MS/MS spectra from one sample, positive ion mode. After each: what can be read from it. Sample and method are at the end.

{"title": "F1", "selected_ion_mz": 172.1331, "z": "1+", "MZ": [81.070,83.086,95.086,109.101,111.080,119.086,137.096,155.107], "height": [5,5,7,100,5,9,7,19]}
Ion formula C9H18NO2+; adduct and structure open. Estimated probability 1.00. Retention time: 259 s.
Peaks:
81.070 = C6H9+
83.086 = C6H11+
95.086 = C7H11+
109.101 = C8H13+
111.080 = C7H11O+
119.086 = C9H11+
137.096 = C9H13O+
155.107 = C9H15O2+

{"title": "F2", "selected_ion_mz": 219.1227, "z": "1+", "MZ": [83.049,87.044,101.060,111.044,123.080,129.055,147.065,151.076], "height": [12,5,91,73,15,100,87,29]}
Ion C10H19O5+, likely [M+H]+ of C10H18O5; structure open. Estimated probability 0.97. Retention time: 260 s.
Peaks:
83.049 = C5H7O+
87.044 = C4H7O2+
101.060 = C5H9O2+
111.044 = C6H7O2+
123.080 = C8H11O+
129.055 = C6H9O3+
147.065 = C6H11O4+
151.076 = C9H11O2+

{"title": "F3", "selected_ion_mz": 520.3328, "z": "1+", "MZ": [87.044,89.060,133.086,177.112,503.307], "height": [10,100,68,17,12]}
undecaethylene glycol, C22H46O12, [M+NH4]+, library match (level 2). SMILES OCCOCCOCCOCCOCCOCCOCCOCCOCCOCCOCCO. Class: Organic oxygen compounds > Organooxygen compounds. Retention time: 260 s.
Peaks:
87.044 = C4H7O2+
89.060 = C4H9O2+ (piece *CCOCCO)
133.086 = C6H13O3+ (piece *CCOCCOCCO)
177.112 = C8H17O4+ (piece *CCOCCOCCOCCO)
503.307 = C22H47O12+

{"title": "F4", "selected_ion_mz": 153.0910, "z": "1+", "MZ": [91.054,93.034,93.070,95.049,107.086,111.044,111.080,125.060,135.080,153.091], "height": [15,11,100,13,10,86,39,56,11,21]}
Ion formula C9H13O2+; adduct and structure open. Estimated probability 1.00. Retention time: 261 s.
Peaks:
91.054 = C7H7+
93.034 = C6H5O+
93.070 = C7H9+
95.049 = C6H7O+
107.086 = C8H11+
111.044 = C6H7O2+
111.080 = C7H11O+
125.060 = C7H9O2+
135.080 = C9H11O+
153.091 = precursor

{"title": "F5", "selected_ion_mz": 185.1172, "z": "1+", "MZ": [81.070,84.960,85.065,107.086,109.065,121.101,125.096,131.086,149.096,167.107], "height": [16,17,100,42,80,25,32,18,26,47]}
Ion C10H17O3+, likely [M+H]+ of C10H16O3; structure open. Estimated probability 0.89. Retention time: 262 s.
Chance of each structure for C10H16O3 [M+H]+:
3-isopropenyl-6-oxoheptanoic acid, C=C(C)C(CCC(C)=O)CC(=O)O 14%
not listed 86%
Peaks:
81.070 = C6H9+
85.065 = C5H9O+
107.086 = C8H11+
109.065 = C7H9O+
121.101 = C9H13+
125.096 = C8H13O+
131.086 = C10H11+
149.096 = C10H13O+
167.107 = C10H15O2+

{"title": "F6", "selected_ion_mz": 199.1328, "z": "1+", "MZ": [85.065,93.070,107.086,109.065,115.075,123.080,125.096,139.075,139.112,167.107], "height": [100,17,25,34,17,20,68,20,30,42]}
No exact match. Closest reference: Methyl jasmonate, CCC=CCC1C(=O)CCC1CC(=O)OC ([M+H]+ 225.1485), shifted by -26.0157 (-C2H2). Ion C11H19O3+, neutral C11H18O3. The link is tentative. Retention time: 263 s.
Peaks:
85.065 = C5H9O+
93.070 = C7H9+
107.086 = C8H11+
109.065 = C7H9O+
123.080 = C8H11O+
125.096 = C8H13O+
139.075 = C8H11O2+
139.112 = C9H15O+
167.107 = C10H15O2+

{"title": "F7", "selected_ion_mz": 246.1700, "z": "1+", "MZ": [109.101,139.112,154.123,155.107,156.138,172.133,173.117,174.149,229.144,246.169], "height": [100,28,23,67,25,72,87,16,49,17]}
Ion formula C12H24NO4+; adduct and structure open. Estimated probability 1.00. Retention time: 263 s.
Peaks:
109.101 = C8H13+
139.112 = C9H15O+
154.123 = C9H16NO+
155.107 = C9H15O2+
156.138 = C9H18NO+
172.133 = C9H18NO2+
173.117 = C9H17O3+
174.149 = C9H20NO2+
229.144 = C12H21O4+
246.169 = precursor

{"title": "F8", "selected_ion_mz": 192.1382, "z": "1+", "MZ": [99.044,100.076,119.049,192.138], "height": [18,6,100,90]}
Ion formula C12H18NO+; adduct and structure open. Likely class: Benzene and substituted derivatives. Estimated probability 1.00. Retention time: 265 s.
Peaks:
100.076 = C5H10NO+
119.049 = C8H7O+
192.138 = precursor

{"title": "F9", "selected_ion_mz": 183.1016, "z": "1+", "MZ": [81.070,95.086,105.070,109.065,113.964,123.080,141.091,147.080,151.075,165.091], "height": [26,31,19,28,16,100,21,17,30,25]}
Ion formula C10H15O3+; adduct and structure open. Estimated probability 0.99. Retention time: 267 s.
Peaks:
81.070 = C6H9+
95.086 = C7H11+
105.070 = C8H9+
109.065 = C7H9O+
123.080 = C8H11O+
141.091 = C8H13O2+
147.080 = C10H11O+
151.075 = C9H11O2+
165.091 = C10H13O2+

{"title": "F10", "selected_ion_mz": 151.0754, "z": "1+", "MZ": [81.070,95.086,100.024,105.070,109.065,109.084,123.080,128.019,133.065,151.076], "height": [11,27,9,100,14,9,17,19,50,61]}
Ion formula C9H11O2+; adduct and structure open. Estimated probability 1.00. Retention time: 268 s.
Peaks:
81.070 = C6H9+
95.086 = C7H11+
105.070 = C8H9+
109.065 = C7H9O+
123.080 = C8H11O+
133.065 = C9H9O+
151.076 = precursor

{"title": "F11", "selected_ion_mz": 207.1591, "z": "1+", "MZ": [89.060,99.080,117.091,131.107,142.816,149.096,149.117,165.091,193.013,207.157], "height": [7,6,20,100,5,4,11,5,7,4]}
Ion C10H23O4+, likely [M+H]+ of C10H22O4; structure open. Likely class: Organooxygen compounds. Estimated probability 0.91. Retention time: 269 s.
Peaks:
89.060 = C4H9O2+
99.080 = C6H11O+
117.091 = C6H13O2+
131.107 = C7H15O2+
149.117 = C7H17O3+
207.157 = precursor

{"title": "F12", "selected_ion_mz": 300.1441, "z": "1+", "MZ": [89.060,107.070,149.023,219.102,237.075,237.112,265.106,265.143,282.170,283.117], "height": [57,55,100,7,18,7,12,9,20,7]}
Ion C14H22NO6+, likely [M+NH4]+ of C14H18O6; structure open. Estimated probability 0.98. Retention time: 269 s.
Peaks:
89.060 = C4H9O2+
107.070 = C4H11O3+
149.023 = C8H5O3+
219.102 = C13H15O3+
237.075 = C12H13O5+
237.112 = C13H17O4+
265.106 = C14H17O5+
283.117 = C14H19O6+

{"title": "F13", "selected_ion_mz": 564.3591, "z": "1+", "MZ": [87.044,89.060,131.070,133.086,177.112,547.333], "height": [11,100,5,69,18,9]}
Level 2: dodecaethylene glycol | C24H50O13 | [M+NH4]+ | OCCOCCOCCOCCOCCOCCOCCOCCOCCOCCOCCOCCO. (Organooxygen compounds). Retention time: 270 s.
Peaks:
87.044 = C4H7O2+
89.060 = C4H9O2+ (piece *CCOCCO)
131.070 = C6H11O3+
133.086 = C6H13O3+ (piece *CCOCCOCCO)
177.112 = C8H17O4+ (piece *CCOCCOCCOCCO)
547.333 = C24H51O13+

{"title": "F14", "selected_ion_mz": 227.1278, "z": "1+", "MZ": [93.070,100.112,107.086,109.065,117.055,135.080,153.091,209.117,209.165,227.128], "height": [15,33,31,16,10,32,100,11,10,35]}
Ion C12H19O4+, likely [M+H]+ of C12H18O4; structure open. Estimated probability 0.96. Retention time: 272 s.
Peaks:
93.070 = C7H9+
107.086 = C8H11+
109.065 = C7H9O+
117.055 = C5H9O3+
135.080 = C9H11O+
153.091 = C9H13O2+
209.117 = C12H17O3+
227.128 = precursor

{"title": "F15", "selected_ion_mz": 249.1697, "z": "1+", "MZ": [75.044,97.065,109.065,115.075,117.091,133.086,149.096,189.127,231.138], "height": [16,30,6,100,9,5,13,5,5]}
Ion C12H25O5+, likely [M+H]+ of C12H24O5; structure open. Estimated probability 0.99. Retention time: 272 s.
Peaks:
75.044 = C3H7O2+
97.065 = C6H9O+
109.065 = C7H9O+
115.075 = C6H11O2+
117.091 = C6H13O2+
133.086 = C6H13O3+
149.096 = C10H13O+

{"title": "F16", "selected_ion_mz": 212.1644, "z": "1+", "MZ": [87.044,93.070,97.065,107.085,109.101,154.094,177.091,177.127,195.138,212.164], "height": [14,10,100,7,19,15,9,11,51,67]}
Ion formula C12H22NO2+; adduct and structure open. Estimated probability 0.99. Retention time: 273 s.
Peaks:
87.044 = C4H7O2+
93.070 = C7H9+
97.065 = C6H9O+
107.085 = C8H11+
109.101 = C8H13+
177.127 = C12H17O+
195.138 = C12H19O2+
212.164 = precursor

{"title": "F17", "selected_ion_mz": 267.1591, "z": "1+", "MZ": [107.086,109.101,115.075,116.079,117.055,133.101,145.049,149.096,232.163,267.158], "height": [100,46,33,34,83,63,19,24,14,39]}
Ion formula C15H23O4+; adduct and structure open. Estimated probability 0.99. Retention time: 275 s.
Peaks:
107.086 = C8H11+
109.101 = C8H13+
115.075 = C6H11O2+
117.055 = C5H9O3+
133.101 = C10H13+
145.049 = C6H9O4+
149.096 = C10H13O+
267.158 = precursor

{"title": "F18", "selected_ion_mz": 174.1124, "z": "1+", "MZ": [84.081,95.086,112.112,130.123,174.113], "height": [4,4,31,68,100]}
Ion formula C8H16NO3+; adduct and structure open. May be an in-source fragment. Estimated probability 1.00. Retention time: 279 s.
Peaks:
84.081 = C5H10N+
95.086 = C7H11+
112.112 = C7H14N+
130.123 = C7H16NO+
174.113 = precursor

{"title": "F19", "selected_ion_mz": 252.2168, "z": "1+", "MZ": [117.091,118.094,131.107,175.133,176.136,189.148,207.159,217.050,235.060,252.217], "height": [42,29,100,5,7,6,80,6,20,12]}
Ion C12H30NO4+, likely [M+NH4]+ of C12H26O4; structure open. Likely class: Organooxygen compounds. Estimated probability 0.92. Retention time: 280 s.
Peaks:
117.091 = C6H13O2+
131.107 = C7H15O2+
175.133 = C9H19O3+
189.148 = C10H21O3+
207.159 = C10H23O4+
252.217 = precursor

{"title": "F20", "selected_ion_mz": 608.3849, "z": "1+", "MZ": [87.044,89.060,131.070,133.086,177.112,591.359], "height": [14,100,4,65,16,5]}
C26H54O14, [M+NH4]+: HO-PEG13-OH or an isomer (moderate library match). OCCOCCOCCOCCOCCOCCOCCOCCOCCOCCOCCOCCOCCO. Retention time: 280 s.
Peaks:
87.044 = C4H7O2+
89.060 = C4H9O2+
133.086 = C6H13O3+
177.112 = C8H17O4+

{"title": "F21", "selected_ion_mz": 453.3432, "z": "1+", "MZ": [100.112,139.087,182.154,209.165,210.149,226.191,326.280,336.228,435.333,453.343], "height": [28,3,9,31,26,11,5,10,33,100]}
Ion formula C24H45N4O4+; adduct and structure open. Likely class: Lactams. Estimated probability 1.00. Retention time: 281 s.
Peaks:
100.112 = C6H14N+
139.087 = C7H11N2O+
182.154 = C11H20NO+
209.165 = C12H21N2O+
210.149 = C12H20NO2+
226.191 = C12H24N3O+
326.280 = C18H36N3O2+
336.228 = C18H30N3O3+
435.333 = C24H43N4O3+
453.343 = precursor

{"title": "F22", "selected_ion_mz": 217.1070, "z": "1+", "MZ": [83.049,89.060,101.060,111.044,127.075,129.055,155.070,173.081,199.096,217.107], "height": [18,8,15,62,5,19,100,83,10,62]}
Ion formula C10H17O5+; adduct and structure open. Estimated probability 0.99. Retention time: 281 s.
Peaks:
83.049 = C5H7O+
89.060 = C4H9O2+
101.060 = C5H9O2+
111.044 = C6H7O2+
127.075 = C7H11O2+
129.055 = C6H9O3+
155.070 = C8H11O3+
173.081 = C8H13O4+
199.096 = C10H15O4+
217.107 = precursor

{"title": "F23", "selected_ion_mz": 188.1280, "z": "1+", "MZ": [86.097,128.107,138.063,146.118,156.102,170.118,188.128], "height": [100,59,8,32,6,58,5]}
Ion C9H18NO3+, likely [M+H]+ of C9H17NO3; structure open. Likely class: Carboxylic acids and derivatives. Estimated probability 0.98. Retention time: 287 s.
Peaks:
86.097 = C5H12N+
128.107 = C7H14NO+
146.118 = C7H16NO2+
156.102 = C8H14NO2+
170.118 = C9H16NO2+
188.128 = precursor

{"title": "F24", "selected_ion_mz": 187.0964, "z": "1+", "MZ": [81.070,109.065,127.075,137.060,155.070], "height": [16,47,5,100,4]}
Ion formula C9H15O4+; adduct and structure open. Estimated probability 1.00. Retention time: 287 s.
Peaks:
81.070 = C6H9+
109.065 = C7H9O+
127.075 = C7H11O2+
137.060 = C8H9O2+
155.070 = C8H11O3+

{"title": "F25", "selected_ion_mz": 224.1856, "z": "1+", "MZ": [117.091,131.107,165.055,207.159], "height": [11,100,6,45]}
Ion C10H26NO4+, likely [M+NH4]+ of C10H22O4; structure open. Likely class: Organooxygen compounds. Estimated probability 0.98. Retention time: 288 s.
Chance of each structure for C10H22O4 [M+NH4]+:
COCC(C)OCC(C)OCC(C)O 8%
3-[3-(3-methoxypropoxy)propoxy]propan-1-ol, COCCCOCCCOCCCO 7%
1-[1-(2-methoxypropoxy)propan-2-yloxy]propan-2-ol, COC(C)COCC(C)OCC(C)O 7%
1-[2-(2-methoxypropoxy)propoxy]propan-2-ol, COC(C)COC(C)COCC(C)O 3%
not listed 75%
Peaks:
117.091 = C6H13O2+
131.107 = C7H15O2+
207.159 = C10H23O4+

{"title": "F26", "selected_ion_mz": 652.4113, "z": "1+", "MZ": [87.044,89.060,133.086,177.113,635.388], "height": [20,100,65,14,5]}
[M+NH4]+ of C28H58O15. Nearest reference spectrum HO-PEG14-OH, OCCOCCOCCOCCOCCOCCOCCOCCOCCOCCOCCOCCOCCOCCO; the fit is partial, so an isomer is as likely. Retention time: 290 s.
Peaks:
87.044 = C4H7O2+
89.060 = C4H9O2+
133.086 = C6H13O3+
177.113 = C8H17O4+

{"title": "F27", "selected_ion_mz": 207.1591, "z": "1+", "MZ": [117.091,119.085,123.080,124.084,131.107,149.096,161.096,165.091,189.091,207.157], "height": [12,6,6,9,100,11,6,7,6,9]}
Ion C10H23O4+, likely [M+H]+ of C10H22O4; structure open. Likely class: Organooxygen compounds. Estimated probability 0.96. Retention time: 293 s.
Chance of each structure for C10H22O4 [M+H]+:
COCC(C)OCC(C)OCC(C)O 16%
3-[3-(3-methoxypropoxy)propoxy]propan-1-ol, COCCCOCCCOCCCO 4%
not listed 80%
Peaks:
117.091 = C6H13O2+
119.085 = C9H11+
123.080 = C8H11O+
131.107 = C7H15O2+
207.157 = precursor

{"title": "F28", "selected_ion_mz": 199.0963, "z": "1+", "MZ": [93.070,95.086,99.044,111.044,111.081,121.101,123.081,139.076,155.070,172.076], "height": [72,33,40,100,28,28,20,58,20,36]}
Ion formula C10H15O4+; adduct and structure open. Estimated probability 1.00. Retention time: 294 s.
Peaks:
93.070 = C7H9+
95.086 = C7H11+
99.044 = C5H7O2+
111.044 = C6H7O2+
111.081 = C7H11O+
121.101 = C9H13+
123.081 = C8H11O+
139.076 = C8H11O2+
155.070 = C8H11O3+

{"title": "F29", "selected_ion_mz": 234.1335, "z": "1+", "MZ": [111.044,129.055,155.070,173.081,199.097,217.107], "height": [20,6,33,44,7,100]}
Ion formula C10H20NO5+; adduct and structure open. Estimated probability 1.00. Retention time: 295 s.
Peaks:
111.044 = C6H7O2+
129.055 = C6H9O3+
155.070 = C8H11O3+
173.081 = C8H13O4+
199.097 = C10H15O4+
217.107 = C10H17O5+

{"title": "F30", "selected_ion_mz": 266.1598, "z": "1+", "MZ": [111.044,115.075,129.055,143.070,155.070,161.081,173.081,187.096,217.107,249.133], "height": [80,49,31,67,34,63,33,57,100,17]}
Ion C11H24NO6+, likely [M+NH4]+ of C11H20O6; structure open. Estimated probability 1.00. Retention time: 295 s.
Chance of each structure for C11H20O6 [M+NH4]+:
6-O-[2-(2-hydroxyethoxy)ethyl] 1-O-methyl hexanedioate, COC(=O)CCCCC(=O)OCCOCCO (in silico) 15%
O=C(O)CCCCCC(=O)OCCOCCO (in silico) 3%
not listed 82%
Peaks:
111.044 = C6H7O2+
115.075 = C6H11O2+
129.055 = C6H9O3+
143.070 = C7H11O3+
155.070 = C8H11O3+
161.081 = C7H13O4+
173.081 = C8H13O4+
187.096 = C9H15O4+
217.107 = C10H17O5+
249.133 = C11H21O6+

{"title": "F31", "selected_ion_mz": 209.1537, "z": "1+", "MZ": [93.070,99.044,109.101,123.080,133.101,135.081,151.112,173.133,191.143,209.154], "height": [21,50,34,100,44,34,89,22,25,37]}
Ion formula C13H21O2+; adduct and structure open. Estimated probability 1.00. Retention time: 298 s.
Peaks:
93.070 = C7H9+
99.044 = C5H7O2+
109.101 = C8H13+
123.080 = C8H11O+
133.101 = C10H13+
135.081 = C9H11O+
151.112 = C10H15O+
173.133 = C13H17+
191.143 = C13H19O+
209.154 = precursor

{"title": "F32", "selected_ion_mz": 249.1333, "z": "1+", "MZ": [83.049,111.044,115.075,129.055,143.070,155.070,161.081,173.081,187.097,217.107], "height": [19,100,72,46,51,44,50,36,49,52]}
Ion C11H21O6+, likely [M+H]+ of C11H20O6; structure open. Estimated probability 0.99. Retention time: 301 s.
Chance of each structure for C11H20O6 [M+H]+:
6-O-[2-(2-hydroxyethoxy)ethyl] 1-O-methyl hexanedioate, COC(=O)CCCCC(=O)OCCOCCO (in silico) 13%
O=C(O)CCCCCC(=O)OCCOCCO (in silico) 4%
not listed 83%
Peaks:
83.049 = C5H7O+
111.044 = C6H7O2+
115.075 = C6H11O2+
129.055 = C6H9O3+
143.070 = C7H11O3+
155.070 = C8H11O3+
161.081 = C7H13O4+
173.081 = C8H13O4+
187.097 = C9H15O4+
217.107 = C10H17O5+

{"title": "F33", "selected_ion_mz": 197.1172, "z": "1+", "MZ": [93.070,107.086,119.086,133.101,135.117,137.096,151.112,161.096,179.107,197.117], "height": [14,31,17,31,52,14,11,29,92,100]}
[M+H]+, C11H16O3, CC1(C)CC(O)CC2(C)OC(=O)C=C12, Loliolide [level 2] Isomers are not excluded. Class: Organoheterocyclic compounds > Benzofurans. Retention time: 304 s.
Peaks:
93.070 = C7H9+
107.086 = C8H11+
119.086 = C9H11+
133.101 = C10H13+
135.117 = C10H15+
137.096 = C9H13O+
151.112 = C10H15O+
161.096 = C11H13O+
179.107 = C11H15O2+
197.117 = precursor

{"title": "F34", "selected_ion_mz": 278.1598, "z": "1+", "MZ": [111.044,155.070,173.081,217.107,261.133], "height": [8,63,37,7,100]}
Ion formula C12H24NO6+; adduct and structure open. Estimated probability 1.00. Retention time: 307 s.
Peaks:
111.044 = C6H7O2+
173.081 = C8H13O4+
217.107 = C10H17O5+
261.133 = C12H21O6+

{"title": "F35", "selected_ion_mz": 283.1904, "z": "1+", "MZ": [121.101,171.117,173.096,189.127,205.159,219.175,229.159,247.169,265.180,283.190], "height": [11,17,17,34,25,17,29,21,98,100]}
Ion C16H27O4+, likely [M+H]+ of C16H26O4; structure open. Estimated probability 0.98. Retention time: 314 s.
Peaks:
121.101 = C9H13+
171.117 = C13H15+
189.127 = C13H17O+
205.159 = C14H21O+
219.175 = C15H23O+
229.159 = C16H21O+
247.169 = C16H23O2+
265.180 = C16H25O3+
283.190 = precursor

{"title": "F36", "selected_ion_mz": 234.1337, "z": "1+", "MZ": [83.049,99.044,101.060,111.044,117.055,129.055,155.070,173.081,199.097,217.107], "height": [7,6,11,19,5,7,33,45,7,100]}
Ion formula C10H20NO5+; adduct and structure open. Estimated probability 1.00. Retention time: 317 s.
Peaks:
83.049 = C5H7O+
99.044 = C5H7O2+
101.060 = C5H9O2+
111.044 = C6H7O2+
117.055 = C5H9O3+
129.055 = C6H9O3+
155.070 = C8H11O3+
173.081 = C8H13O4+
199.097 = C10H15O4+
217.107 = C10H17O5+

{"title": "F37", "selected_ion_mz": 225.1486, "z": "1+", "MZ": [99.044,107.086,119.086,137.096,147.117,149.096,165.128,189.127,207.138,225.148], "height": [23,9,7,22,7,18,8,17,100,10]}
Ion C13H21O3+, likely [M+H]+ of C13H20O3; structure open. Estimated probability 0.91. Retention time: 318 s.
Peaks:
99.044 = C5H7O2+
107.086 = C8H11+
119.086 = C9H11+
137.096 = C9H13O+
147.117 = C11H15+
149.096 = C10H13O+
165.128 = C11H17O+
189.127 = C13H17O+
207.138 = C13H19O2+
225.148 = precursor

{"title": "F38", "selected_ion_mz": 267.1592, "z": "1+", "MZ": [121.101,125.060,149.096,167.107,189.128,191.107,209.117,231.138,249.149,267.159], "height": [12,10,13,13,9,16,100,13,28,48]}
Ion formula C15H23O4+; adduct and structure open. Estimated probability 1.00. Retention time: 320 s.
Peaks:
121.101 = C9H13+
125.060 = C7H9O2+
149.096 = C10H13O+
167.107 = C10H15O2+
189.128 = C13H17O+
191.107 = C12H15O2+
209.117 = C12H17O3+
231.138 = C15H19O2+
249.149 = C15H21O3+
267.159 = precursor

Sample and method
Source given for the study: environmental samples
Instrument: Q Exactive
Sample: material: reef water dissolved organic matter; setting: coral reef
Data set: Moorea2021 Diel PearlJam Recharge
Tags: Coral reefs, DOM
